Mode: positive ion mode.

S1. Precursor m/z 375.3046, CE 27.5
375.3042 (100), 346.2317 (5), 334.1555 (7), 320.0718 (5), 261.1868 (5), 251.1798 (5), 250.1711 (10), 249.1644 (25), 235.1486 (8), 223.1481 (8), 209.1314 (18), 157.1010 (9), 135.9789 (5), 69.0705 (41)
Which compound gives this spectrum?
Composition C28H39+; not identified further. Estimated probability 1.00.
Peak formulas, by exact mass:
  m/z 375.3042 precursor
  m/z 251.1798 C19H23+
  m/z 250.1711 C19H22+•
  m/z 249.1644 C19H21+
  m/z 235.1486 C18H19+
  m/z 223.1481 C17H19+
  m/z 157.1010 C12H13+
  m/z 69.0705 C5H9+

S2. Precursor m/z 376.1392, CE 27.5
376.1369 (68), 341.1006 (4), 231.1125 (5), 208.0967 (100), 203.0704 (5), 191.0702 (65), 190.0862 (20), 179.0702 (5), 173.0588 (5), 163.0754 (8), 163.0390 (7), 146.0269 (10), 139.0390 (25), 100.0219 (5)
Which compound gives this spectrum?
Not annotated.

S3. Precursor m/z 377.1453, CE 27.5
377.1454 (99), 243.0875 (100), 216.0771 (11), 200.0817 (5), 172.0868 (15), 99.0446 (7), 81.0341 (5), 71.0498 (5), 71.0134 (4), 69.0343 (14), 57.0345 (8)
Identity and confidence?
C17H20N4O6, seen as [M+H]+. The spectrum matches Riboflavin, c1(=O)nc2n(CC(O)C(O)C(O)CO)c3cc(C)c(C)cc3nc-2c(=O)[nH]1 (MSI level 2).
Peak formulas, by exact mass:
  m/z 377.1454 precursor
  m/z 216.0771 C11H10N3O2+
  m/z 200.0817 C11H10N3O+
  m/z 172.0868 C10H10N3+
  m/z 99.0446 C5H7O2+
  m/z 81.0341 C5H5O+
  m/z 71.0498 C4H7O+
  m/z 71.0134 C3H3O2+
  m/z 69.0343 C4H5O+
  m/z 57.0345 C3H5O+

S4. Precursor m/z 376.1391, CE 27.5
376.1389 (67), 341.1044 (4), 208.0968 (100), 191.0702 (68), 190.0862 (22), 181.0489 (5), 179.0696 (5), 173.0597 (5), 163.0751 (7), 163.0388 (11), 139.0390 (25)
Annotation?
Composition C19H22NO7+; not identified further. Class: Flavonoids. Estimated probability 0.99.
Peak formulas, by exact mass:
  m/z 376.1389 precursor
  m/z 208.0968 C11H14NO3+
  m/z 191.0702 C11H11O3+
  m/z 190.0862 C11H12NO2+
  m/z 181.0489 C9H9O4+
  m/z 179.0696 C10H11O3+
  m/z 173.0597 C11H9O2+
  m/z 163.0751 C10H11O2+
  m/z 163.0388 C9H7O3+
  m/z 139.0390 C7H7O3+

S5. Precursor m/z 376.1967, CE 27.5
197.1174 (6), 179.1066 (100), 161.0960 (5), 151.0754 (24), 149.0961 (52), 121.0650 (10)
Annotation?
Tentative composition C17H30NO8+. Estimated probability 0.89.
Peak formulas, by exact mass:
  m/z 197.1174 C11H17O3+
  m/z 179.1066 C11H15O2+
  m/z 161.0960 C11H13O+
  m/z 151.0754 C9H11O2+
  m/z 149.0961 C10H13O+
  m/z 121.0650 C8H9O+

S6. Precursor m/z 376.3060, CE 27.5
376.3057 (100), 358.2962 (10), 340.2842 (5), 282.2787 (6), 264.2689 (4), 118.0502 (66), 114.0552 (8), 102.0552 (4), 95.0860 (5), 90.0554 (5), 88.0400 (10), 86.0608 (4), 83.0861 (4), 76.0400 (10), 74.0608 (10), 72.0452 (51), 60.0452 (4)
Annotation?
Likely formula C20H41NO5 ([M+H]+, ion C20H42NO5+). Class: Carboxylic acids and derivatives. Estimated probability 0.99.
Peak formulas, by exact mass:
  m/z 376.3057 precursor
  m/z 358.2962 C20H40NO4+ (H2O lost)
  m/z 340.2842 C20H38NO3+ (2 H2O lost)
  m/z 282.2787 C18H36NO+ (C2H6O4 lost)
  m/z 264.2689 C18H34N+
  m/z 118.0502 C4H8NO3+
  m/z 114.0552 C5H8NO2+
  m/z 102.0552 C4H8NO2+
  m/z 95.0860 C7H11+
  m/z 90.0554 C3H8NO2+
  m/z 88.0400 C3H6NO2+
  m/z 86.0608 C4H8NO+
  m/z 83.0861 C6H11+
  m/z 76.0400 C2H6NO2+
  m/z 74.0608 C3H8NO+
  m/z 72.0452 C3H6NO+
  m/z 60.0452 C2H6NO+
Candidates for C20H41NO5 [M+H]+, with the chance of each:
  CCCCCCCCCCCCCCC(O)C(O)C(CO)NCC(=O)O (in silico) (19%)
  not listed (81%)

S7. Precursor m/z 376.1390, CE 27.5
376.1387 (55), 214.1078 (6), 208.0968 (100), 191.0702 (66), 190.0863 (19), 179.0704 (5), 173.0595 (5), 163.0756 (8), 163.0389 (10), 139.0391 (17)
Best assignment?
Likely formula C19H21NO7 ([M+H]+, ion C19H22NO7+). Class: Flavonoids. Estimated probability 0.99.
Peak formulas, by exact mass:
  m/z 376.1387 precursor
  m/z 214.1078 C10H16NO4+
  m/z 208.0968 C11H14NO3+
  m/z 191.0702 C11H11O3+
  m/z 190.0863 C11H12NO2+
  m/z 179.0704 C10H11O3+
  m/z 173.0595 C11H9O2+
  m/z 163.0756 C10H11O2+
  m/z 163.0389 C9H7O3+
  m/z 139.0391 C7H7O3+

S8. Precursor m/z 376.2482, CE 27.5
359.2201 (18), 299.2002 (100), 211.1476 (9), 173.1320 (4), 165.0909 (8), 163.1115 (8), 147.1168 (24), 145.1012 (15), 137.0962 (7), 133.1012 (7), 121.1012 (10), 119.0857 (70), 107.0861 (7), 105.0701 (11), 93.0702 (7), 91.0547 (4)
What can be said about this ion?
Likely formula C22H30O4 ([M+NH4]+, ion C22H34NO4+). Estimated probability 0.98.
Peak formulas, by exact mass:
  m/z 299.2002 C20H27O2+ (C2H7NO2 lost)
  m/z 211.1476 C16H19+
  m/z 173.1320 C13H17+
  m/z 165.0909 C10H13O2+
  m/z 163.1115 C11H15O+
  m/z 147.1168 C11H15+
  m/z 145.1012 C11H13+
  m/z 137.0962 C9H13O+
  m/z 133.1012 C10H13+
  m/z 121.1012 C9H13+
  m/z 119.0857 C9H11+
  m/z 107.0861 C8H11+
  m/z 105.0701 C8H9+
  m/z 93.0702 C7H9+
  m/z 91.0547 C7H7+

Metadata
Source given for the study: Taxus wallichiana var. chinensis
Mass spectrometer: Q Exactive
Dataset: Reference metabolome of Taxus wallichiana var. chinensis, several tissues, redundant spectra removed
